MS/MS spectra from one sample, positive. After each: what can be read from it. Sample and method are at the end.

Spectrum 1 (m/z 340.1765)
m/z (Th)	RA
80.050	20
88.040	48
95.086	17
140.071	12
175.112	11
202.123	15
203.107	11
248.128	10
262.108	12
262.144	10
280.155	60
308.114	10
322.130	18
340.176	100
C17H26NO6+; most likely C17H25NO6 as [M+H]+. No structure assigned. Likely class: Carboxylic acids and derivatives. Retention time: 277 s.
Fragment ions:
- 340.176 C17H26NO6+ (precursor)
- 280.155 C15H22NO4+ loss of C2H4O2
- 262.144 C15H20NO3+ loss of C2H6O3
- 262.108 C14H16NO4+ loss of C3H10O2
- 248.128 C14H18NO3+ loss of C3H8O3
- 203.107 C13H15O2+
- 202.123 C13H16NO+
- 175.112 C12H15O+
- 140.071 C7H10NO2+
- 95.086 C7H11+
- 88.040 C3H6NO2+
- 80.050 C5H6N+

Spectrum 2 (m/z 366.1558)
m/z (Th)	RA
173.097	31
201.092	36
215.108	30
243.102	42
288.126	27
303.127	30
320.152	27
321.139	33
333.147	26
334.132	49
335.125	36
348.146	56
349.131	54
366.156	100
Tentative composition C18H24NO7+. Retention time: 294 s.
Fragment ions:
- 366.156 C18H24NO7+ (precursor)
- 349.131 C18H21O7+ loss of NH3
- 348.146 C18H22NO6+ loss of H2O
- 334.132 C17H20NO6+ loss of CH4O
- 320.152 C17H22NO5+ loss of CH2O2
- 288.126 C16H18NO4+ loss of C2H6O3
- 243.102 C15H15O3+
- 215.108 C14H15O2+
- 201.092 C13H13O2+
- 173.097 C12H13O+

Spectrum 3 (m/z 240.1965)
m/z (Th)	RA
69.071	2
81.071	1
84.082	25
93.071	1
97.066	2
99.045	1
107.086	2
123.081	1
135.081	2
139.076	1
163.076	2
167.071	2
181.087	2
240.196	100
Ion formula C14H26NO2+; adduct and structure open. Retention time: 307 s.
Fragment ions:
- 240.196 C14H26NO2+ (precursor)
- 139.076 C8H11O2+
- 107.086 C8H11+
- 99.045 C5H7O2+
- 97.066 C6H9O+
- 93.071 C7H9+
- 84.082 C5H10N+
- 81.071 C6H9+
- 69.071 C5H9+

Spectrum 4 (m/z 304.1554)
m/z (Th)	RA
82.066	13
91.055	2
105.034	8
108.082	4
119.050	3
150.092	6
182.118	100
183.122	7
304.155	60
Level 2: Cocaine | C17H21NO4 | [M+H]+ | COC(=O)C1C(OC(=O)c2ccccc2)CC2CCC1N2C. Retention time: 306 s.
Fragment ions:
- 304.155 C17H22NO4+ (precursor)
- 182.118 C10H16NO2+ (piece *C1CC2CCC(C1C(=O)OC)N2C)
- 150.092 C9H12NO+
- 119.050 C8H7O+
- 108.082 C7H10N+
- 105.034 C7H5O+ benzoyl
- 91.055 C7H7+
- 82.066 C5H8N+

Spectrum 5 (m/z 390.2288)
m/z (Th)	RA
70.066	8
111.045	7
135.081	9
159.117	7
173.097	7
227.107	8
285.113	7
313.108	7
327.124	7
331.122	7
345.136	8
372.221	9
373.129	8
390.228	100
Ion formula C22H32NO5+; adduct and structure open. Retention time: 328 s.
Fragment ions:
- 390.228 C22H32NO5+ (precursor)
- 372.221 C22H30NO4+ loss of H2O
- 227.107 C15H15O2+
- 173.097 C12H13O+
- 159.117 C12H15+
- 135.081 C9H11O+
- 111.045 C6H7O2+
- 70.066 C4H8N+

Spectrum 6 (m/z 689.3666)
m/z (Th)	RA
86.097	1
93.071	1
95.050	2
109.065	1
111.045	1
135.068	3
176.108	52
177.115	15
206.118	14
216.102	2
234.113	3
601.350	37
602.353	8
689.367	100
Unknown. Retention time: 358 s.

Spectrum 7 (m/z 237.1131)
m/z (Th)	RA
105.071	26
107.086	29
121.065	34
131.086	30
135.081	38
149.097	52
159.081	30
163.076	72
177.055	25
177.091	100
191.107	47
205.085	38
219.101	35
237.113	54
Ion formula C13H17O4+; adduct and structure open. Retention time: 349 s.
Fragment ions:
- 237.113 C13H17O4+ (precursor)
- 219.101 C13H15O3+ loss of H2O
- 205.085 C12H13O3+ loss of CH4O
- 191.107 C12H15O2+ loss of CH2O2
- 177.091 C11H13O2+ loss of C2H4O2
- 177.055 C10H9O3+ loss of C3H8O
- 163.076 C10H11O2+ loss of C3H6O2
- 159.081 C11H11O+ loss of C2H6O3
- 149.097 C10H13O+ loss of C3H4O3
- 135.081 C9H11O+
- 131.086 C10H11+
- 121.065 C8H9O+
- 107.086 C8H11+
- 105.071 C8H9+

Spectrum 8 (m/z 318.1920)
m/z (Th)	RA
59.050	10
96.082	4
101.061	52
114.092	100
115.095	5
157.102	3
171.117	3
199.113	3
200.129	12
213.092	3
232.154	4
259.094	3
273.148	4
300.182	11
C15H28NO6+; most likely C15H27NO6 as [M+H]+. No structure assigned. Retention time: 335 s.
Fragment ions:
- 300.182 C15H26NO5+ loss of H2O
- 200.129 C10H18NO3+
- 114.092 C6H12NO+
- 101.061 C5H9O2+
- 96.082 C6H10N+
- 59.050 C3H7O+

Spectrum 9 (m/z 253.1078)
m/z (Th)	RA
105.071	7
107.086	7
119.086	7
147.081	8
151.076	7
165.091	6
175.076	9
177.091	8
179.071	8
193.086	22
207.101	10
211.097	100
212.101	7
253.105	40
Ion formula C13H17O5+; adduct and structure open. Retention time: 316 s.
Fragment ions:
- 253.105 C13H17O5+ (precursor)
- 211.097 C11H15O4+ loss of C2H2O
- 193.086 C11H13O3+ loss of C2H4O2
- 179.071 C10H11O3+ loss of C3H6O2
- 177.091 C11H13O2+ loss of C2H4O3
- 175.076 C11H11O2+ loss of C2H6O3
- 165.091 C10H13O2+ loss of C3H4O3
- 151.076 C9H11O2+
- 147.081 C10H11O+
- 119.086 C9H11+
- 107.086 C8H11+
- 105.071 C8H9+

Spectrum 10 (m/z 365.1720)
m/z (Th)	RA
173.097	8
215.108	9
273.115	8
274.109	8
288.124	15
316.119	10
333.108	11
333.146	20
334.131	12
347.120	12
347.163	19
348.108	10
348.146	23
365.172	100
Tentative composition C18H25N2O6+. Retention time: 269 s.
Fragment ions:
- 365.172 C18H25N2O6+ (precursor)
- 348.146 C18H22NO6+ loss of NH3
- 347.163 C18H23N2O5+ loss of H2O
- 334.131 C17H20NO6+ loss of CH5N
- 333.146 C17H21N2O5+ loss of CH4O
- 316.119 C17H18NO5+ loss of CH7NO
- 288.124 C16H18NO4+ loss of C2H7NO2
- 274.109 C15H16NO4+ loss of C3H9NO2
- 273.115 C16H17O4+ loss of C2H8N2O2
- 215.108 C14H15O2+
- 173.097 C12H13O+

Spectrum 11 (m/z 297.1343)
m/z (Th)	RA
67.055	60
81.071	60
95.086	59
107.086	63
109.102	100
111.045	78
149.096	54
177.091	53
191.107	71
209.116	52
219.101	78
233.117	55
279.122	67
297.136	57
C15H21O6+; most likely C15H20O6 as [M+H]+. No structure assigned. Retention time: 329 s.
Fragment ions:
- 297.136 C15H21O6+ (precursor)
- 279.122 C15H19O5+ loss of H2O
- 233.117 C14H17O3+ loss of CH2O2 + H2O
- 219.101 C13H15O3+ loss of C2H6O3
- 191.107 C12H15O2+
- 177.091 C11H13O2+
- 149.096 C10H13O+
- 111.045 C6H7O2+
- 109.102 C8H13+
- 107.086 C8H11+
- 95.086 C7H11+
- 81.071 C6H9+
- 67.055 C5H7+

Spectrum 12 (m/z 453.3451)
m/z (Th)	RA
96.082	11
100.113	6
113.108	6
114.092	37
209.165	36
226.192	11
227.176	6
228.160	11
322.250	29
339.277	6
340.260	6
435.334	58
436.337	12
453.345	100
Ion formula C24H45N4O4+; adduct and structure open. Likely class: Lactams. Retention time: 279 s.
Fragment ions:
- 453.345 C24H45N4O4+ (precursor)
- 435.334 C24H43N4O3+ loss of H2O
- 340.260 C18H34N3O3+
- 339.277 C18H35N4O2+
- 322.250 C18H32N3O2+
- 228.160 C12H22NO3+
- 227.176 C12H23N2O2+
- 226.192 C12H24N3O+
- 209.165 C12H21N2O+
- 114.092 C6H12NO+
- 113.108 C6H13N2+
- 100.113 C6H14N+
- 96.082 C6H10N+

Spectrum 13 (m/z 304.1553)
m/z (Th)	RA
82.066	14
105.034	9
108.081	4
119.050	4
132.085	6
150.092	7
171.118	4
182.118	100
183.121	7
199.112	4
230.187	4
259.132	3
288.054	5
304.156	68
C17H22NO4+; most likely C17H21NO4 as [M+H]+. No structure assigned. Retention time: 327 s.
Fragment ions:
- 304.156 C17H22NO4+ (precursor)
- 182.118 C10H16NO2+
- 150.092 C9H12NO+
- 108.081 C7H10N+
- 105.034 C7H5O+
- 82.066 C5H8N+

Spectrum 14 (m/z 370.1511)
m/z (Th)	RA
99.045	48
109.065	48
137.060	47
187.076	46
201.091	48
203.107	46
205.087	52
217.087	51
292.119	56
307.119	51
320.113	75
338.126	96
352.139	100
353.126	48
Tentative composition C17H24NO8+. Retention time: 284 s.
Fragment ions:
- 353.126 C17H21O8+ loss of NH3
- 352.139 C17H22NO7+ loss of H2O
- 338.126 C16H20NO7+ loss of CH4O
- 320.113 C16H18NO6+ loss of CH6O2
- 307.119 C16H19O6+ loss of CH5NO2
- 292.119 C15H18NO5+ loss of C2H6O3
- 217.087 C13H13O3+
- 205.087 C12H13O3+
- 203.107 C13H15O2+
- 201.091 C13H13O2+
- 187.076 C12H11O2+
- 137.060 C8H9O2+
- 109.065 C7H9O+
- 99.045 C5H7O2+

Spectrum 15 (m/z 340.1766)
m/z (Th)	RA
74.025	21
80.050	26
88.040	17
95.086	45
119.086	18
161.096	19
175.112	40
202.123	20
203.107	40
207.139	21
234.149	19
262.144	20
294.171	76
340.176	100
C17H26NO6+; most likely C17H25NO6 as [M+H]+. No structure assigned. Retention time: 310 s.
Fragment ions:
- 340.176 C17H26NO6+ (precursor)
- 294.171 C16H24NO4+ loss of CH2O2
- 262.144 C15H20NO3+ loss of C2H6O3
- 234.149 C14H20NO2+
- 207.139 C13H19O2+
- 203.107 C13H15O2+
- 202.123 C13H16NO+
- 175.112 C12H15O+
- 161.096 C11H13O+
- 119.086 C9H11+
- 95.086 C7H11+
- 88.040 C3H6NO2+
- 80.050 C5H6N+
- 74.025 C2H4NO2+

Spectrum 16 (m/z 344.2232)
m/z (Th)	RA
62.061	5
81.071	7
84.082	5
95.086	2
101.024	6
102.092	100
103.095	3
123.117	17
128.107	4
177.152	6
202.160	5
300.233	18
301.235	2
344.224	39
Ion formula C21H30NO3+; adduct and structure open. Retention time: 313 s.
Fragment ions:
- 344.224 C21H30NO3+ (precursor)
- 300.233 C20H30NO+ loss of CO2
- 202.160 C14H20N+
- 123.117 C9H15+
- 102.092 C5H12NO+
- 101.024 C4H5O3+
- 84.082 C5H10N+
- 81.071 C6H9+
- 62.061 C2H8NO+

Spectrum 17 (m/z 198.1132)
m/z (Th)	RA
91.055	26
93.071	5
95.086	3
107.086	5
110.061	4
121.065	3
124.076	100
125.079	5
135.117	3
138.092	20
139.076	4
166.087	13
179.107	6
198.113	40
Ion formula C10H16NO3+; adduct and structure open. Retention time: 335 s.
Fragment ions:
- 198.113 C10H16NO3+ (precursor)
- 166.087 C9H12NO2+ loss of CH4O
- 138.092 C8H12NO+ loss of C2H4O2
- 124.076 C7H10NO+ loss of C3H6O2
- 110.061 C6H8NO+ loss of C4H8O2
- 107.086 C8H11+ loss of C2H5NO3
- 93.071 C7H9+
- 91.055 C7H7+

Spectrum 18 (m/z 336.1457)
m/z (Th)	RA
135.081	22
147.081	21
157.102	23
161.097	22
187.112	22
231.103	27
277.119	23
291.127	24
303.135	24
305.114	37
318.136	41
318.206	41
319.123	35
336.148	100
Ion formula C17H22NO6+; adduct and structure open. Another ion of the same compound would help confirm this. Retention time: 288 s.
Fragment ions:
- 336.148 C17H22NO6+ (precursor)
- 318.136 C17H20NO5+ loss of H2O
- 231.103 C14H15O3+
- 187.112 C13H15O+
- 161.097 C11H13O+
- 157.102 C12H13+
- 147.081 C10H11O+
- 135.081 C9H11O+

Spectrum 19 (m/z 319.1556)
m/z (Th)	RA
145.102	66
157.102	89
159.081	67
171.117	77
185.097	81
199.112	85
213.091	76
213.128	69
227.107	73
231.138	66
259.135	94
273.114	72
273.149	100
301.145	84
Unassigned. Retention time: 354 s.

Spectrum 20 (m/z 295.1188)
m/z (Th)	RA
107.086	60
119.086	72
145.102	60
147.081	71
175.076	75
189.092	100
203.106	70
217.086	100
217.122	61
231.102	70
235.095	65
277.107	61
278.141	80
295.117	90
C15H19O6+; most likely C15H18O6 as [M+H]+. No structure assigned. Retention time: 349 s.
Fragment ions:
- 295.117 C15H19O6+ (precursor)
- 277.107 C15H17O5+ loss of H2O
- 231.102 C14H15O3+ loss of CH2O2 + H2O
- 217.122 C14H17O2+ loss of CH2O4
- 217.086 C13H13O3+ loss of C2H6O3
- 203.106 C13H15O2+ loss of C2H4O4
- 189.092 C12H13O2+
- 175.076 C11H11O2+
- 147.081 C10H11O+
- 145.102 C11H13+
- 119.086 C9H11+
- 107.086 C8H11+

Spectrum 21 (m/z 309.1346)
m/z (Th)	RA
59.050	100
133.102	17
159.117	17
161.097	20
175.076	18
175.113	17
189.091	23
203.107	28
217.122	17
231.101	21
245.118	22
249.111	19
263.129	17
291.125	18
C16H21O6+; most likely C16H20O6 as [M+H]+. No structure assigned. Retention time: 352 s.
Fragment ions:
- 291.125 C16H19O5+ loss of H2O
- 263.129 C15H19O4+ loss of CH2O2
- 245.118 C15H17O3+ loss of CH2O2 + H2O
- 231.101 C14H15O3+ loss of C2H6O3
- 217.122 C14H17O2+ loss of C2H4O4
- 203.107 C13H15O2+
- 189.091 C12H13O2+
- 175.113 C12H15O+
- 175.076 C11H11O2+
- 161.097 C11H13O+
- 159.117 C12H15+
- 59.050 C3H7O+

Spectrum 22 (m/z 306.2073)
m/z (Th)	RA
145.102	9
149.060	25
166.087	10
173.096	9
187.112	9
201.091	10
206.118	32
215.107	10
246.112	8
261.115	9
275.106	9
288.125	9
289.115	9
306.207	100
Ion formula C18H28NO3+; adduct and structure open. Retention time: 302 s.
Fragment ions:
- 306.207 C18H28NO3+ (precursor)
- 206.118 C12H16NO2+
- 187.112 C13H15O+
- 173.096 C12H13O+
- 166.087 C9H12NO2+
- 149.060 C9H9O2+
- 145.102 C11H13+

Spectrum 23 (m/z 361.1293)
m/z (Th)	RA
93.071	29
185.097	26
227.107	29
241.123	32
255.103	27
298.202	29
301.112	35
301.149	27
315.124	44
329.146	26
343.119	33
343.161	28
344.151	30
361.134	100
Ion formula C19H21O7+; adduct and structure open. Retention time: 307 s.
Fragment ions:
- 343.119 C19H19O6+ loss of H2O
- 315.124 C18H19O5+ loss of CH2O2
- 255.103 C16H15O3+
- 241.123 C16H17O2+
- 227.107 C15H15O2+
- 185.097 C13H13O+
- 93.071 C7H9+
Possible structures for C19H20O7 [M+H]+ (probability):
- CCc1c(C)cc2c(c1O)C(=O)C1=C(C2=O)C(C)(C)OC1(O)C(=O)OC, p=29%
- something else, p=71%

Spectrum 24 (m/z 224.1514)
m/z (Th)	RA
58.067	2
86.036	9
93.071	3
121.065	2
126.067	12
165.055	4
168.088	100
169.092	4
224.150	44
C10H18N5O+; most likely C10H17N5O as [M+H]+. No structure assigned. Retention time: 293 s.
Fragment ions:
- 224.150 C10H18N5O+ (precursor)
- 168.088 C6H10N5O+ loss of C4H8
- 126.067 C5H8N3O+ loss of C5H10N2
Possible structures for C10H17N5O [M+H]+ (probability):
- CC(C)(C)Nc1nc(NC2CC2)nc(=O)[nH]1, p=49%
- C=CCOc1nc(N)nc(NC(C)(C)C)n1 (in silico), p=4%
- something else, p=47%

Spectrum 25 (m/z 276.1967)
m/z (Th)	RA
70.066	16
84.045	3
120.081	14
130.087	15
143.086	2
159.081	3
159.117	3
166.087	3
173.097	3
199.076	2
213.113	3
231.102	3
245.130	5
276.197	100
Ion formula C17H26NO2+; adduct and structure open. Retention time: 273 s.
Fragment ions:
- 276.197 C17H26NO2+ (precursor)
- 173.097 C12H13O+
- 166.087 C9H12NO2+
- 159.117 C12H15+
- 159.081 C11H11O+
- 143.086 C11H11+
- 130.087 C6H12NO2+
- 120.081 C8H10N+
- 84.045 C4H6NO+
- 70.066 C4H8N+

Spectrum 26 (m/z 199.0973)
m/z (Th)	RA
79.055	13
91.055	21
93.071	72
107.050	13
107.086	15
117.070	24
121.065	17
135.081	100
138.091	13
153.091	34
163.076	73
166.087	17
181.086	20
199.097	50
C10H15O4+; most likely C10H14O4 as [M+H]+. No structure assigned. Retention time: 310 s.
Fragment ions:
- 199.097 C10H15O4+ (precursor)
- 181.086 C10H13O3+ loss of H2O
- 163.076 C10H11O2+ loss of 2 H2O
- 153.091 C9H13O2+ loss of CH2O2
- 135.081 C9H11O+ loss of CH2O2 + H2O
- 121.065 C8H9O+ loss of C2H6O3
- 117.070 C9H9+ loss of CH6O4
- 107.086 C8H11+ loss of C2H4O4
- 107.050 C7H7O+ loss of C3H8O3
- 93.071 C7H9+
- 91.055 C7H7+
- 79.055 C6H7+

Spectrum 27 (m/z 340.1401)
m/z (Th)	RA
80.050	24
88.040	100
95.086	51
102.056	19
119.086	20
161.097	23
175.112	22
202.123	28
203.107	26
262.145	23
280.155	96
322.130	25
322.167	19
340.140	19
Ion formula C16H22NO7+; adduct and structure open. Retention time: 282 s.
Fragment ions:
- 340.140 C16H22NO7+ (precursor)
- 322.130 C16H20NO6+ loss of H2O
- 262.145 C15H20NO3+ loss of CH2O4
- 203.107 C13H15O2+
- 202.123 C13H16NO+
- 175.112 C12H15O+
- 161.097 C11H13O+
- 119.086 C9H11+
- 102.056 C4H8NO2+
- 95.086 C7H11+
- 88.040 C3H6NO2+
- 80.050 C5H6N+

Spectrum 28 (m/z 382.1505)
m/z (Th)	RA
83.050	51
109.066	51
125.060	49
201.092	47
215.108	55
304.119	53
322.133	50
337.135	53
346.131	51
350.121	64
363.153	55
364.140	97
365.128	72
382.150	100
Ion formula C18H24NO8+; adduct and structure open. Retention time: 264 s.
Fragment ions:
- 382.150 C18H24NO8+ (precursor)
- 364.140 C18H22NO7+ loss of H2O
- 346.131 C18H20NO6+ loss of 2 H2O
- 304.119 C16H18NO5+ loss of C2H6O3
- 215.108 C14H15O2+
- 201.092 C13H13O2+
- 125.060 C7H9O2+
- 109.066 C7H9O+
- 83.050 C5H7O+

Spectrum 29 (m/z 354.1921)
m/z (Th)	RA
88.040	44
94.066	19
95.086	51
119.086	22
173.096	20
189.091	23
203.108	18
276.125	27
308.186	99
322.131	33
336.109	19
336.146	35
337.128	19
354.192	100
Ion formula C18H28NO6+; adduct and structure open. Retention time: 308 s.
Fragment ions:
- 354.192 C18H28NO6+ (precursor)
- 308.186 C17H26NO4+ loss of CH2O2
- 276.125 C15H18NO4+ loss of C3H10O2
- 203.108 C13H15O2+
- 189.091 C12H13O2+
- 173.096 C12H13O+
- 119.086 C9H11+
- 95.086 C7H11+
- 94.066 C6H8N+
- 88.040 C3H6NO2+

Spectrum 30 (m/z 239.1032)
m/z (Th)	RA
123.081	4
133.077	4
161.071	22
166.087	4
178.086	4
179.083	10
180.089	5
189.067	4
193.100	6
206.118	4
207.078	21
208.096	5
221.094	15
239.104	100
C11H15N2O4+; most likely C11H14N2O4 as [M+H]+. No structure assigned. Retention time: 291 s.
Fragment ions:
- 239.104 C11H15N2O4+ (precursor)
- 221.094 C11H13N2O3+ loss of H2O
- 207.078 C10H11N2O3+ loss of CH4O
- 189.067 C10H9N2O2+ loss of CH6O2
- 180.089 C9H12N2O2+•
- 179.083 C9H11N2O2+ loss of C2H4O2
- 178.086 C10H12NO2+ loss of CH3NO2
- 166.087 C9H12NO2+ loss of C2H3NO2
- 161.071 C9H9N2O+ loss of C2H6O3
- 133.077 C8H9N2+
Possible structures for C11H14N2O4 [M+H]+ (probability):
- 3-[5-(3-methoxy-3-oxopropyl)pyrazin-2-yl]propanoic acid, COC(=O)CCc1cnc(CCC(=O)O)cn1, p=17%
- something else, p=83%

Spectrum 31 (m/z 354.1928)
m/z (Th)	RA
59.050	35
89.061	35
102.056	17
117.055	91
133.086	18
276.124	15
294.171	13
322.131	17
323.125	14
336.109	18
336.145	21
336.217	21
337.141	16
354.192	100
Ion formula C18H28NO6+; adduct and structure open. Retention time: 261 s.
Fragment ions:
- 354.192 C18H28NO6+ (precursor)
- 294.171 C16H24NO4+ loss of C2H4O2
- 276.124 C15H18NO4+ loss of C3H10O2
- 117.055 C5H9O3+
- 89.061 C4H9O2+
- 59.050 C3H7O+

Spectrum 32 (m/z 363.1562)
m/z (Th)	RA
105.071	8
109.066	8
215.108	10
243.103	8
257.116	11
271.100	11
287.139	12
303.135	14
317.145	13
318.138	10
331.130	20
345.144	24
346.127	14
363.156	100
Tentative composition C18H23N2O6+. Retention time: 270 s.
Fragment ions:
- 363.156 C18H23N2O6+ (precursor)
- 345.144 C18H21N2O5+ loss of H2O
- 331.130 C17H19N2O5+ loss of CH4O
- 303.135 C16H19N2O4+ loss of C2H4O2
- 287.139 C16H19N2O3+ loss of C2H4O3
- 257.116 C11H17N2O5+
- 243.103 C15H15O3+
- 215.108 C14H15O2+
- 109.066 C7H9O+
- 105.071 C8H9+

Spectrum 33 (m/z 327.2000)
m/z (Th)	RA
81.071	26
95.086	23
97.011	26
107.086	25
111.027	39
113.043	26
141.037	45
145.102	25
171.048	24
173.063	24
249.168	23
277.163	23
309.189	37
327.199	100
Ion formula C18H31O3S+; adduct and structure open. Retention time: 325 s.
Fragment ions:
- 327.199 C18H31O3S+ (precursor)
- 309.189 C18H29O2S+ loss of H2O
- 277.163 C17H25OS+ loss of CH6O2
- 249.168 C16H25S+ loss of C2H6O3
- 173.063 C8H13O2S+
- 171.048 C8H11O2S+
- 145.102 C11H13+
- 141.037 C7H9OS+
- 113.043 C6H9S+
- 111.027 C6H7S+
- 107.086 C8H11+
- 97.011 C5H5S+
- 95.086 C7H11+
- 81.071 C6H9+

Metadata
Listed for the study as a whole: Synechococcus, environmental samples
Acquired on: Q Exactive
Sample metadata: method: Pos mode, MS2
Study: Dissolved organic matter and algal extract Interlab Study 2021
